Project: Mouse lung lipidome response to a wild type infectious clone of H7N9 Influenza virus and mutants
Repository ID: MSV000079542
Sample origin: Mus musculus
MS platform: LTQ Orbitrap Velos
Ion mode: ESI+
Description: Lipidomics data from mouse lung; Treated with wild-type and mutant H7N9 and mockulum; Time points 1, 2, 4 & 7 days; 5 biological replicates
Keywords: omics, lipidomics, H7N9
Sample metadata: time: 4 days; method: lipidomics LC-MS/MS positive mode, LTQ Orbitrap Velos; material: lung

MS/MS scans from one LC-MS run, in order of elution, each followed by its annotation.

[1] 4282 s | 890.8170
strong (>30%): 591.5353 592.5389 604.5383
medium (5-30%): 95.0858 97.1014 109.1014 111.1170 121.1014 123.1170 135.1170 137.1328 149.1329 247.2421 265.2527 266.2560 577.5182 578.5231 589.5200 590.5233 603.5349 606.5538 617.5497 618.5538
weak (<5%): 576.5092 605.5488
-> triacylglycerol; TG 53:2; C56H104O6; [M+NH4]+.
Assigned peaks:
- 617.5497: C40H73O4+
- 605.5488: C39H73O4+
- 603.5349: C39H71O4+
- 591.5353: C38H71O4+
- 589.5200: C38H69O4+
- 577.5182: C37H69O4+
- 265.2527: C18H33O+
- 247.2421: C18H31+
- 149.1329: C11H17+
- 137.1328: C10H17+
- 135.1170: C10H15+
- 123.1170: C9H15+
- 121.1014: C9H13+
- 111.1170: C8H15+
- 109.1014: C8H13+
- 97.1014: C7H13+
- 95.0858: C7H11+

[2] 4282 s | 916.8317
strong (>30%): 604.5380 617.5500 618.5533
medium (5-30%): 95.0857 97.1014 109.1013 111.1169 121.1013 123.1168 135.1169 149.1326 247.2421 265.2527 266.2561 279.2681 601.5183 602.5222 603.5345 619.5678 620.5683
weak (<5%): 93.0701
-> Lipid: TG 55:3 (C58H106O6, [M+NH4]+).
Assigned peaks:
- 619.5678: C40H75O4+
- 617.5500: C40H73O4+
- 603.5345: C39H71O4+
- 601.5183: C39H69O4+
- 279.2681: C19H35O+
- 265.2527: C18H33O+
- 247.2421: C18H31+
- 149.1326: C11H17+
- 135.1169: C10H15+
- 123.1168: C9H15+
- 121.1013: C9H13+
- 111.1169: C8H15+
- 109.1013: C8H13+
- 97.1014: C7H13+
- 95.0857: C7H11+
- 93.0701: C7H9+

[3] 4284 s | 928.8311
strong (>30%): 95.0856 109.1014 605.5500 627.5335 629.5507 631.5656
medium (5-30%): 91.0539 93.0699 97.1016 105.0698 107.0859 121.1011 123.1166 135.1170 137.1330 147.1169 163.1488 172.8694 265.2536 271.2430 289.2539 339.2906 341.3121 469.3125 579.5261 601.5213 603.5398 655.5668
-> [M+NH4]+ of TG 56:4, C59H106O6 (rule-based lipid annotation).
Assigned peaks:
- 655.5668: C43H75O4+
- 631.5656: C41H75O4+
- 629.5507: C41H73O4+
- 627.5335: C41H71O4+
- 605.5500: C39H73O4+
- 601.5213: C39H69O4+
- 339.2906: C21H39O3+
- 289.2539: C20H33O+
- 271.2430: C20H31+
- 265.2536: C18H33O+
- 163.1488: C12H19+
- 147.1169: C11H15+
- 137.1330: C10H17+
- 135.1170: C10H15+
- 123.1166: C9H15+
- 121.1011: C9H13+
- 109.1014: C8H13+
- 107.0859: C8H11+
- 105.0698: C8H9+
- 97.1016: C7H13+
- 95.0856: C7H11+
- 93.0699: C7H9+
- 91.0539: C7H7+

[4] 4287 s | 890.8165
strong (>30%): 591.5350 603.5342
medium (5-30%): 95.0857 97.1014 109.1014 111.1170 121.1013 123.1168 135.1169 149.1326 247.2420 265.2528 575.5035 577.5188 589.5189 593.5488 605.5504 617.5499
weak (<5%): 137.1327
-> [M+NH4]+ of TG 53:2, C56H104O6 (rule-based lipid annotation).
Assigned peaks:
- 617.5499: C40H73O4+
- 605.5504: C39H73O4+
- 603.5342: C39H71O4+
- 593.5488: C38H73O4+
- 591.5350: C38H71O4+
- 589.5189: C38H69O4+
- 577.5188: C37H69O4+
- 575.5035: C37H67O4+
- 265.2528: C18H33O+
- 247.2420: C18H31+
- 149.1326: C11H17+
- 137.1327: C10H17+
- 135.1169: C10H15+
- 123.1168: C9H15+
- 121.1013: C9H13+
- 111.1170: C8H15+
- 109.1014: C8H13+
- 97.1014: C7H13+
- 95.0857: C7H11+

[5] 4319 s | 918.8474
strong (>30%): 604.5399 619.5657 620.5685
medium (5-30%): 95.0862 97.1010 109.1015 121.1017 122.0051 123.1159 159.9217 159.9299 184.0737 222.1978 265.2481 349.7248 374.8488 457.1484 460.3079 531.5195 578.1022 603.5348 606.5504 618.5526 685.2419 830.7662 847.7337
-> Lipid: TG 55:2 (C58H108O6, [M+NH4]+).
Assigned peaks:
- 619.5657: C40H75O4+
- 603.5348: C39H71O4+
- 121.1017: C9H13+
- 109.1015: C8H13+
- 97.1010: C7H13+
- 95.0862: C7H11+

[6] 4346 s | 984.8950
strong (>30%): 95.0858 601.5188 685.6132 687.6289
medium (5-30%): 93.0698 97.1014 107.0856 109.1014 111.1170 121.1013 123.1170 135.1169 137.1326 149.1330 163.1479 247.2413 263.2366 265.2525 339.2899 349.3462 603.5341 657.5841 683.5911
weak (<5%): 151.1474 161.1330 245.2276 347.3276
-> Lipid: TG 60:4 (C63H114O6, [M+NH4]+).
Assigned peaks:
- 687.6289: C45H83O4+
- 685.6132: C45H81O4+
- 657.5841: C43H77O4+
- 603.5341: C39H71O4+
- 601.5188: C39H69O4+
- 349.3462: C24H45O+
- 339.2899: C21H39O3+
- 265.2525: C18H33O+
- 263.2366: C18H31O+
- 247.2413: C18H31+
- 245.2276: C18H29+
- 163.1479: C12H19+
- 161.1330: C12H17+
- 151.1474: C11H19+
- 149.1330: C11H17+
- 137.1326: C10H17+
- 135.1169: C10H15+
- 123.1170: C9H15+
- 121.1013: C9H13+
- 111.1170: C8H15+
- 109.1014: C8H13+
- 107.0856: C8H11+
- 97.1014: C7H13+
- 95.0858: C7H11+
- 93.0698: C7H9+

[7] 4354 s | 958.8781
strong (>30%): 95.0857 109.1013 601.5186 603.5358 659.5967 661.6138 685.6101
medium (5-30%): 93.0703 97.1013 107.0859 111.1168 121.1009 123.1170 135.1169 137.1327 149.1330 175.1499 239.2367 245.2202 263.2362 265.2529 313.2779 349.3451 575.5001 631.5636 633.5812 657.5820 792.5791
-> triacylglycerol; TG 58:3; C61H112O6; [M+NH4]+.
Assigned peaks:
- 685.6101: C45H81O4+
- 661.6138: C43H81O4+
- 659.5967: C43H79O4+
- 657.5820: C43H77O4+
- 633.5812: C41H77O4+
- 631.5636: C41H75O4+
- 603.5358: C39H71O4+
- 601.5186: C39H69O4+
- 349.3451: C24H45O+
- 265.2529: C18H33O+
- 263.2362: C18H31O+
- 239.2367: C16H31O+
- 149.1330: C11H17+
- 137.1327: C10H17+
- 135.1169: C10H15+
- 123.1170: C9H15+
- 121.1009: C9H13+
- 111.1168: C8H15+
- 109.1013: C8H13+
- 107.0859: C8H11+
- 97.1013: C7H13+
- 95.0857: C7H11+
- 93.0703: C7H9+

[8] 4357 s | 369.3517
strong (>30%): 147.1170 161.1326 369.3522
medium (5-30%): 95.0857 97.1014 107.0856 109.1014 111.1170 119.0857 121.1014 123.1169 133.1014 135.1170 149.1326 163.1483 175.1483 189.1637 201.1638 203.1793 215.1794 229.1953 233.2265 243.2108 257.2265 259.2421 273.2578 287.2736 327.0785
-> Composition C27H45+; not identified further. Estimated probability 1.00.
Assigned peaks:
- 369.3522: C27H45+ (precursor)
- 287.2736: C21H35+
- 273.2578: C20H33+
- 259.2421: C19H31+
- 257.2265: C19H29+
- 243.2108: C18H27+
- 233.2265: C17H29+
- 229.1953: C17H25+
- 215.1794: C16H23+
- 203.1793: C15H23+
- 201.1638: C15H21+
- 189.1637: C14H21+
- 175.1483: C13H19+
- 163.1483: C12H19+
- 161.1326: C12H17+
- 149.1326: C11H17+
- 147.1170: C11H15+
- 135.1170: C10H15+
- 133.1014: C10H13+
- 123.1169: C9H15+
- 121.1014: C9H13+
- 119.0857: C9H11+
- 111.1170: C8H15+
- 109.1014: C8H13+
- 107.0856: C8H11+
- 97.1014: C7H13+
- 95.0857: C7H11+

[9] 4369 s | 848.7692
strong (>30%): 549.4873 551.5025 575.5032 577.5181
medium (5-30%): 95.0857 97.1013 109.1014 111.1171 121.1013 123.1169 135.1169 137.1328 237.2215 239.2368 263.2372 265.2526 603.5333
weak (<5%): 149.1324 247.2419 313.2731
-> Level 3: TG 50:2 | C53H98O6 | [M+NH4]+.
Assigned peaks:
- 603.5333: C39H71O4+
- 577.5181: C37H69O4+
- 575.5032: C37H67O4+
- 551.5025: C35H67O4+
- 549.4873: C35H65O4+
- 313.2731: C19H37O3+
- 265.2526: C18H33O+
- 263.2372: C18H31O+
- 247.2419: C18H31+
- 239.2368: C16H31O+
- 237.2215: C16H29O+
- 149.1324: C11H17+
- 137.1328: C10H17+
- 135.1169: C10H15+
- 123.1169: C9H15+
- 121.1013: C9H13+
- 111.1171: C8H15+
- 109.1014: C8H13+
- 97.1013: C7H13+
- 95.0857: C7H11+

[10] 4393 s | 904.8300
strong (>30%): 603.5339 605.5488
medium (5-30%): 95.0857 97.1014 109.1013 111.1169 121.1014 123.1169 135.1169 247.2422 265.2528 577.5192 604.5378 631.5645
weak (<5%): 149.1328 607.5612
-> Lipid: TG 54:2 (C57H106O6, [M+NH4]+).
Assigned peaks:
- 631.5645: C41H75O4+
- 605.5488: C39H73O4+
- 603.5339: C39H71O4+
- 577.5192: C37H69O4+
- 265.2528: C18H33O+
- 247.2422: C18H31+
- 149.1328: C11H17+
- 135.1169: C10H15+
- 123.1169: C9H15+
- 121.1014: C9H13+
- 111.1169: C8H15+
- 109.1013: C8H13+
- 97.1014: C7H13+
- 95.0857: C7H11+

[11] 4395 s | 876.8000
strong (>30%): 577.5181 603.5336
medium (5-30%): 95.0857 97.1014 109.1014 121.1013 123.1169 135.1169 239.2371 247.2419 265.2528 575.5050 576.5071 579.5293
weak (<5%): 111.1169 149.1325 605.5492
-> [M+NH4]+ of TG 52:2, C55H102O6 (rule-based lipid annotation).
Assigned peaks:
- 605.5492: C39H73O4+
- 603.5336: C39H71O4+
- 577.5181: C37H69O4+
- 575.5050: C37H67O4+
- 265.2528: C18H33O+
- 247.2419: C18H31+
- 239.2371: C16H31O+
- 149.1325: C11H17+
- 135.1169: C10H15+
- 123.1169: C9H15+
- 121.1013: C9H13+
- 111.1169: C8H15+
- 109.1014: C8H13+
- 97.1014: C7H13+
- 95.0857: C7H11+

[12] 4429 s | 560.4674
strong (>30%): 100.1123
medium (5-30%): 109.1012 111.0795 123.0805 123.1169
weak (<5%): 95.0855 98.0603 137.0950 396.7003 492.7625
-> Composition C35H62NO4+; not identified further. Estimated probability 0.92.
Assigned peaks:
- 123.1169: C9H15+
- 123.0805: C8H11O+
- 109.1012: C8H13+
- 100.1123: C6H14N+
- 98.0603: C5H8NO+
- 95.0855: C7H11+

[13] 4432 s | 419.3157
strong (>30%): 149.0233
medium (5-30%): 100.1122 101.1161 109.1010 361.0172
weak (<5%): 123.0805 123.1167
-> Ion C26H43O4+, likely [M+H]+ of C26H42O4; structure open. Estimated probability 0.96.
Candidates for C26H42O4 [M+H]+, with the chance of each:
- Diisononyl phthalate, CC(C)CCCCCCOC(=O)c1ccccc1C(=O)OCCCCCCC(C)C (0.30)
- Octyl decyl phthalate, CCCCCCCCCCOC(=O)c1ccccc1C(=O)OCCCCCCCC (0.04)
- Dinonyl phthalate, CCCCCCCCCOC(=O)c1ccccc1C(=O)OCCCCCCCCC (0.03)
- not listed (0.63)
Assigned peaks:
- 149.0233: C8H5O3+
- 123.1167: C9H15+
- 123.0805: C8H11O+
- 109.1010: C8H13+

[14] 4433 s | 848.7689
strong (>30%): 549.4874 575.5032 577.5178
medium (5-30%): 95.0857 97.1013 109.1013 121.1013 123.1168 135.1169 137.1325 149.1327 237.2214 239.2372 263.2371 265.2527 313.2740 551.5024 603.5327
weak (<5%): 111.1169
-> triacylglycerol; TG 50:2; C53H98O6; [M+NH4]+.
Assigned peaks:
- 603.5327: C39H71O4+
- 577.5178: C37H69O4+
- 575.5032: C37H67O4+
- 551.5024: C35H67O4+
- 549.4874: C35H65O4+
- 313.2740: C19H37O3+
- 265.2527: C18H33O+
- 263.2371: C18H31O+
- 239.2372: C16H31O+
- 237.2214: C16H29O+
- 149.1327: C11H17+
- 137.1325: C10H17+
- 135.1169: C10H15+
- 123.1168: C9H15+
- 121.1013: C9H13+
- 111.1169: C8H15+
- 109.1013: C8H13+
- 97.1013: C7H13+
- 95.0857: C7H11+

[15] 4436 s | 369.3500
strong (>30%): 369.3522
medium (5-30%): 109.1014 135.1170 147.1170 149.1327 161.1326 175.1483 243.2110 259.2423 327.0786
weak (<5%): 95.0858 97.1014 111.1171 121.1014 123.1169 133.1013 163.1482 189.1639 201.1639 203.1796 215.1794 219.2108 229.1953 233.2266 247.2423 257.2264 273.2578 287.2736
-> Composition C27H45+; not identified further. Estimated probability 1.00.
Assigned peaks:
- 369.3522: C27H45+ (precursor)
- 287.2736: C21H35+
- 273.2578: C20H33+
- 259.2423: C19H31+
- 257.2264: C19H29+
- 247.2423: C18H31+
- 243.2110: C18H27+
- 233.2266: C17H29+
- 229.1953: C17H25+
- 219.2108: C16H27+
- 215.1794: C16H23+
- 203.1796: C15H23+
- 201.1639: C15H21+
- 189.1639: C14H21+
- 175.1483: C13H19+
- 163.1482: C12H19+
- 161.1326: C12H17+
- 149.1327: C11H17+
- 147.1170: C11H15+
- 135.1170: C10H15+
- 133.1013: C10H13+
- 123.1169: C9H15+
- 121.1014: C9H13+
- 111.1171: C8H15+
- 109.1014: C8H13+
- 97.1014: C7H13+
- 95.0858: C7H11+

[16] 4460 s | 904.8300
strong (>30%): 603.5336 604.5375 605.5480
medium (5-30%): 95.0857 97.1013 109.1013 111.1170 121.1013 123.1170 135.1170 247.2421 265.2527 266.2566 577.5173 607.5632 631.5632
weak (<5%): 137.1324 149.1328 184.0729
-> [M+NH4]+ of TG 54:2, C57H106O6 (rule-based lipid annotation).
Assigned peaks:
- 605.5480: C39H73O4+
- 603.5336: C39H71O4+
- 577.5173: C37H69O4+
- 265.2527: C18H33O+
- 247.2421: C18H31+
- 149.1328: C11H17+
- 137.1324: C10H17+
- 135.1170: C10H15+
- 123.1170: C9H15+
- 121.1013: C9H13+
- 111.1170: C8H15+
- 109.1013: C8H13+
- 97.1013: C7H13+
- 95.0857: C7H11+

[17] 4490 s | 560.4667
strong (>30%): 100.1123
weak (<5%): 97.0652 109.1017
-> Composition C35H62NO4+; not identified further. Estimated probability 0.92.
Assigned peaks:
- 109.1017: C8H13+
- 100.1123: C6H14N+
- 97.0652: C6H9O+

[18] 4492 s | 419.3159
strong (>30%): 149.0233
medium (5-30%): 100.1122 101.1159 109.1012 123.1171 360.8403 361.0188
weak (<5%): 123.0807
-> Ion C26H43O4+, likely [M+H]+ of C26H42O4; structure open. Likely class: Benzene and substituted derivatives. Estimated probability 0.97.
Candidates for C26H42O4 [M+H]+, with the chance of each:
- Diisononyl phthalate, CC(C)CCCCCCOC(=O)c1ccccc1C(=O)OCCCCCCC(C)C (0.30)
- Octyl decyl phthalate, CCCCCCCCCCOC(=O)c1ccccc1C(=O)OCCCCCCCC (0.04)
- Dinonyl phthalate, CCCCCCCCCOC(=O)c1ccccc1C(=O)OCCCCCCCCC (0.03)
- not listed (0.63)
Assigned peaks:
- 149.0233: C8H5O3+
- 123.1171: C9H15+
- 123.0807: C8H11O+
- 109.1012: C8H13+

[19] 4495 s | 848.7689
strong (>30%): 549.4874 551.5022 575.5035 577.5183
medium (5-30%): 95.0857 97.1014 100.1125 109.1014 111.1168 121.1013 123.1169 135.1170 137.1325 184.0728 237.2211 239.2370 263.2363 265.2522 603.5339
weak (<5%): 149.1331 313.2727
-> Lipid: TG 50:2 (C53H98O6, [M+NH4]+).
Assigned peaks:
- 603.5339: C39H71O4+
- 577.5183: C37H69O4+
- 575.5035: C37H67O4+
- 551.5022: C35H67O4+
- 549.4874: C35H65O4+
- 313.2727: C19H37O3+
- 265.2522: C18H33O+
- 263.2363: C18H31O+
- 239.2370: C16H31O+
- 237.2211: C16H29O+
- 149.1331: C11H17+
- 137.1325: C10H17+
- 135.1170: C10H15+
- 123.1169: C9H15+
- 121.1013: C9H13+
- 111.1168: C8H15+
- 109.1014: C8H13+
- 100.1125: C6H14N+
- 97.1014: C7H13+
- 95.0857: C7H11+

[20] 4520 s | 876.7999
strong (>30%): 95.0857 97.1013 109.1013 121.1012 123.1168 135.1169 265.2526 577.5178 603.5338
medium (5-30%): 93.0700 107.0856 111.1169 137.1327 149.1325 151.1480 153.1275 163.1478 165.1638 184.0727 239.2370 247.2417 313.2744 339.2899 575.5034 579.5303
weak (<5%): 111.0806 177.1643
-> [M+NH4]+ of TG 52:2, C55H102O6 (rule-based lipid annotation).
Assigned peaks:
- 603.5338: C39H71O4+
- 577.5178: C37H69O4+
- 575.5034: C37H67O4+
- 339.2899: C21H39O3+
- 313.2744: C19H37O3+
- 265.2526: C18H33O+
- 247.2417: C18H31+
- 239.2370: C16H31O+
- 177.1643: C13H21+
- 165.1638: C12H21+
- 163.1478: C12H19+
- 153.1275: C10H17O+
- 151.1480: C11H19+
- 149.1325: C11H17+
- 137.1327: C10H17+
- 135.1169: C10H15+
- 123.1168: C9H15+
- 121.1012: C9H13+
- 111.1169: C8H15+
- 111.0806: C7H11O+
- 109.1013: C8H13+
- 107.0856: C8H11+
- 97.1013: C7H13+
- 95.0857: C7H11+
- 93.0700: C7H9+
